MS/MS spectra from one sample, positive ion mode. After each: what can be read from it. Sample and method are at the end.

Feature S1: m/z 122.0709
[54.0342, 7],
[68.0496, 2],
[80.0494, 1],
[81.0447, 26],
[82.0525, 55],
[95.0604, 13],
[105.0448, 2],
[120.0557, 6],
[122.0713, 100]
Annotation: The ion is C6H8N3+. RT = 651 s.
Peak assignments: m/z 122.0713 C6H8N3+ (precursor); m/z 95.0604 C5H7N2+ (HCN lost); m/z 81.0447 C4H5N2+ (C2H3N lost); m/z 54.0342 C3H4N+ (C3H4N2 lost)

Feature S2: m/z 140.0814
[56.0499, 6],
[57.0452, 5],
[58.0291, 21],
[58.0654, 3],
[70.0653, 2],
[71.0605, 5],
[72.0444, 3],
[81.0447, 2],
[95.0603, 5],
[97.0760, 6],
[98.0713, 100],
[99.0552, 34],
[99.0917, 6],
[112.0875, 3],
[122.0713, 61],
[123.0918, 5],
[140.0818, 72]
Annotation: The ion is C6H10N3O+. RT = 651 s.
Peak assignments: m/z 140.0818 C6H10N3O+ (precursor); m/z 122.0713 C6H8N3+ (H2O lost); m/z 99.0552 C4H7N2O+ (C2H3N lost); m/z 98.0713 C4H8N3+ (C2H2O lost); m/z 97.0760 C5H9N2+ (HNCO lost); m/z 95.0603 C5H7N2+ (CH3NO lost); m/z 71.0605 C3H7N2+ (C3H3NO lost); m/z 58.0291 C2H4NO+ (C4H6N2 lost); m/z 57.0452 C2H5N2+ (C4H5NO lost); m/z 56.0499 C3H6N+ (C3H4N2O lost)

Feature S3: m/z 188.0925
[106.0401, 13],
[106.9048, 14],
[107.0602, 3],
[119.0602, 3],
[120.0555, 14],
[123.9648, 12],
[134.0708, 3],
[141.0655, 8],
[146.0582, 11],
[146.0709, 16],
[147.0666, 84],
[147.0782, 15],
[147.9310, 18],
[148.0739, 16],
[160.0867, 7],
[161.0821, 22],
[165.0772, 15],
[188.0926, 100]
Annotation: The ion is C9H10N5+. RT = 649 s.
Peak assignments: m/z 188.0926 C9H10N5+ (precursor); m/z 161.0821 C8H9N4+ (HCN lost); m/z 148.0739 C7H8N4+•; m/z 147.0782 C8H9N3+•; m/z 147.0666 C7H7N4+ (C2H3N lost); m/z 146.0709 C8H8N3+ (CH2N2 lost); m/z 146.0582 C7H6N4+•; m/z 120.0555 C6H6N3+ (C3H4N2 lost); m/z 119.0602 C7H7N2+ (C2H3N3 lost); m/z 106.0401 C5H4N3+ (C4H6N2 lost)

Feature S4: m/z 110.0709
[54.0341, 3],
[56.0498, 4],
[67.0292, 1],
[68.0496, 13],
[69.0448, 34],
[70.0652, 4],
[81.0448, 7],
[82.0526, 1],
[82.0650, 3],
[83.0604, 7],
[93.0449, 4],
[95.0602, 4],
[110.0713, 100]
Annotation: The ion is C5H8N3+. RT = 648 s.
Peak assignments: m/z 110.0713 C5H8N3+ (precursor); m/z 93.0449 C5H5N2+ (NH3 lost); m/z 83.0604 C4H7N2+ (HCN lost); m/z 81.0448 C4H5N2+ (CH3N lost); m/z 70.0652 C4H8N+ (CN2 lost); m/z 69.0448 C3H5N2+ (C2H3N lost); m/z 68.0496 C4H6N+ (CH2N2 lost); m/z 67.0292 C3H3N2+ (C2H5N lost); m/z 56.0498 C3H6N+ (C2H2N2 lost); m/z 54.0341 C3H4N+ (C2H4N2 lost)

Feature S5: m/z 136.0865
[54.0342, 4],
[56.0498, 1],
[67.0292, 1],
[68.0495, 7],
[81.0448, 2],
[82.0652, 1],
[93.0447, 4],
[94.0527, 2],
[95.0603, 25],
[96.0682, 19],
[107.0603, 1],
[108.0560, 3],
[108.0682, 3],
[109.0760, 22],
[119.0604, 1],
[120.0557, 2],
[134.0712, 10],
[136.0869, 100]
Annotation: The ion is C7H10N3+. RT = 647 s.
Peak assignments: m/z 136.0869 C7H10N3+ (precursor); m/z 120.0557 C6H6N3+ (CH4 lost); m/z 119.0604 C7H7N2+ (NH3 lost); m/z 109.0760 C6H9N2+ (HCN lost); m/z 108.0682 C6H8N2+•; m/z 108.0560 C5H6N3+ (C2H4 lost); m/z 107.0603 C6H7N2+ (CH3N lost); m/z 95.0603 C5H7N2+ (C2H3N lost); m/z 93.0447 C5H5N2+ (C2H5N lost); m/z 82.0652 C5H8N+ (C2H2N2 lost); m/z 81.0448 C4H5N2+ (C3H5N lost); m/z 68.0495 C4H6N+ (C3H4N2 lost); m/z 67.0292 C3H3N2+ (C4H7N lost); m/z 56.0498 C3H6N+ (C4H4N2 lost); m/z 54.0342 C3H4N+ (C4H6N2 lost)

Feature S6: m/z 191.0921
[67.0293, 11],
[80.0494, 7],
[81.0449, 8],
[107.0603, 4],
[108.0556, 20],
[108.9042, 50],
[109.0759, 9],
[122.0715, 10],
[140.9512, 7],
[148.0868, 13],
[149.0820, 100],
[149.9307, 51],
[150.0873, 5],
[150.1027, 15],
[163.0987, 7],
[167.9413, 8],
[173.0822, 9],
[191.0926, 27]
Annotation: The ion is C9H11N4O+. RT = 644 s.
Peak assignments: m/z 191.0926 C9H11N4O+ (precursor); m/z 173.0822 C9H9N4+ (H2O lost); m/z 163.0987 C8H11N4+ (CO lost); m/z 149.0820 C7H9N4+ (C2H2O lost); m/z 148.0868 C8H10N3+ (HNCO lost); m/z 122.0715 C6H8N3+ (C3H3NO lost); m/z 109.0759 C6H9N2+ (C3H2N2O lost); m/z 108.0556 C5H6N3+ (C4H5NO lost); m/z 107.0603 C6H7N2+ (C3H4N2O lost); m/z 81.0449 C4H5N2+; m/z 80.0494 C5H6N+; m/z 67.0293 C3H3N2+

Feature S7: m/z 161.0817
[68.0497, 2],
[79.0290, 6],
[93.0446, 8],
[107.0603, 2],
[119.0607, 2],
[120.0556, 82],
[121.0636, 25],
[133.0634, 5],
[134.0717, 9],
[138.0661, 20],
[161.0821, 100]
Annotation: The ion is C8H9N4+. RT = 647 s.
Peak assignments: m/z 161.0821 C8H9N4+ (precursor); m/z 134.0717 C7H8N3+ (HCN lost); m/z 121.0636 C6H7N3+•; m/z 120.0556 C6H6N3+ (C2H3N lost); m/z 93.0446 C5H5N2+ (C3H4N2 lost); m/z 79.0290 C4H3N2+ (C4H6N2 lost)

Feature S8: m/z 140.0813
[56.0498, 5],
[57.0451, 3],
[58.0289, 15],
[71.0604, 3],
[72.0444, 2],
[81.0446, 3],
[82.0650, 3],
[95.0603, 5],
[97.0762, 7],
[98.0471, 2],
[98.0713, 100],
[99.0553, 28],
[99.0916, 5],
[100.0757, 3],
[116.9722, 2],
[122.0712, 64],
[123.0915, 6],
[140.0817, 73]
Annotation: Ion C6H10N3O+, likely [M+H]+ of C6H9N3O; structure open. Class: Organonitrogen compounds. RT = 645 s.
Peak assignments: m/z 140.0817 C6H10N3O+ (precursor); m/z 122.0712 C6H8N3+ (H2O lost); m/z 99.0553 C4H7N2O+ (C2H3N lost); m/z 98.0713 C4H8N3+ (C2H2O lost); m/z 97.0762 C5H9N2+ (HNCO lost); m/z 95.0603 C5H7N2+ (CH3NO lost); m/z 58.0289 C2H4NO+ (C4H6N2 lost); m/z 56.0498 C3H6N+ (C3H4N2O lost)
Chance of each structure for C6H9N3O [M+H]+: N-(2-methylpyrazol-3-yl)acetamide, CC(=O)Nc1ccnn1C (0.21); 4-Amino-5-hydroxymethyl-2-methylpyrimidine, Cc1ncc(CO)c(=N)[nH]1 (0.06); something else (0.73)

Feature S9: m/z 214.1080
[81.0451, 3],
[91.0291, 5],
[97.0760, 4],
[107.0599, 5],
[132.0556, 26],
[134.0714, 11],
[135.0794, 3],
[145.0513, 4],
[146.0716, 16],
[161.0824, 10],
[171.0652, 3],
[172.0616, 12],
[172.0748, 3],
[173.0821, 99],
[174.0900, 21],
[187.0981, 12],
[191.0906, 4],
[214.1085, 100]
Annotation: The ion is C11H12N5+. RT = 646 s.
Peak assignments: m/z 214.1085 C11H12N5+ (precursor); m/z 187.0981 C10H11N4+ (HCN lost); m/z 174.0900 C9H10N4+•; m/z 173.0821 C9H9N4+ (C2H3N lost); m/z 172.0616 C8H6N5+ (C3H6 lost); m/z 161.0824 C8H9N4+ (C3H3N lost); m/z 146.0716 C8H8N3+ (C3H4N2 lost); m/z 134.0714 C7H8N3+ (C4H4N2 lost); m/z 132.0556 C7H6N3+ (C4H6N2 lost); m/z 107.0599 C6H7N2+; m/z 91.0291 C5H3N2+

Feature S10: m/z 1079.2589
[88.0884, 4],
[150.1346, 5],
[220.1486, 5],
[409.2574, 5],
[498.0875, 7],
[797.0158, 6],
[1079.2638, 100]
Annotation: Unassigned. RT = 652 s

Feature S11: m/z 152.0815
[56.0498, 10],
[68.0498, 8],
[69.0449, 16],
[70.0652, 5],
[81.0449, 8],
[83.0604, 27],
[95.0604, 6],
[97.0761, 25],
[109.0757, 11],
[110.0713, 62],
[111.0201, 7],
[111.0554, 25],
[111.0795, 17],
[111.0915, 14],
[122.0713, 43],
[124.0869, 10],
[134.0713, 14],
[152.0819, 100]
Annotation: The ion is C7H10N3O+. RT = 650 s.
Peak assignments: m/z 152.0819 C7H10N3O+ (precursor); m/z 134.0713 C7H8N3+ (H2O lost); m/z 124.0869 C6H10N3+ (CO lost); m/z 122.0713 C6H8N3+ (CH2O lost); m/z 111.0554 C5H7N2O+ (C2H3N lost); m/z 110.0713 C5H8N3+ (C2H2O lost); m/z 109.0757 C6H9N2+ (HNCO lost); m/z 97.0761 C5H9N2+ (C2HNO lost); m/z 95.0604 C5H7N2+ (C2H3NO lost); m/z 83.0604 C4H7N2+ (C3H3NO lost); m/z 81.0449 C4H5N2+ (C3H5NO lost); m/z 70.0652 C4H8N+ (C3H2N2O lost); m/z 69.0449 C3H5N2+ (C4H5NO lost); m/z 68.0498 C4H6N+ (C3H4N2O lost); m/z 56.0498 C3H6N+ (C4H4N2O lost)

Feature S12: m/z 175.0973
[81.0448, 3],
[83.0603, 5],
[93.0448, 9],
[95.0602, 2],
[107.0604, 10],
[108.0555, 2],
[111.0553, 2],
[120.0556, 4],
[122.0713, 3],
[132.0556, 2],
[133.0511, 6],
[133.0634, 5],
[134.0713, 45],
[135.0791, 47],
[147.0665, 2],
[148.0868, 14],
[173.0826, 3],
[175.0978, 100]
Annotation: The ion is C9H11N4+. RT = 648 s.
Peak assignments: m/z 175.0978 C9H11N4+ (precursor); m/z 148.0868 C8H10N3+ (HCN lost); m/z 147.0665 C7H7N4+ (C2H4 lost); m/z 135.0791 C7H9N3+•; m/z 134.0713 C7H8N3+ (C2H3N lost); m/z 133.0634 C7H7N3+•; m/z 133.0511 C6H5N4+ (C3H6 lost); m/z 132.0556 C7H6N3+ (C2H5N lost); m/z 122.0713 C6H8N3+ (C3H3N lost); m/z 120.0556 C6H6N3+ (C3H5N lost); m/z 108.0555 C5H6N3+ (C4H5N lost); m/z 107.0604 C6H7N2+ (C3H4N2 lost); m/z 95.0602 C5H7N2+ (C4H4N2 lost); m/z 93.0448 C5H5N2+ (C4H6N2 lost); m/z 83.0603 C4H7N2+ (C5H4N2 lost); m/z 81.0448 C4H5N2+ (C5H6N2 lost)

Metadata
Sample origin: Panthera tigris
Acquired on: Q Exactive
Method: LC-MS/MS, Q Exactive, DDA
Extract: 50% methanol
Material: feces
Dataset: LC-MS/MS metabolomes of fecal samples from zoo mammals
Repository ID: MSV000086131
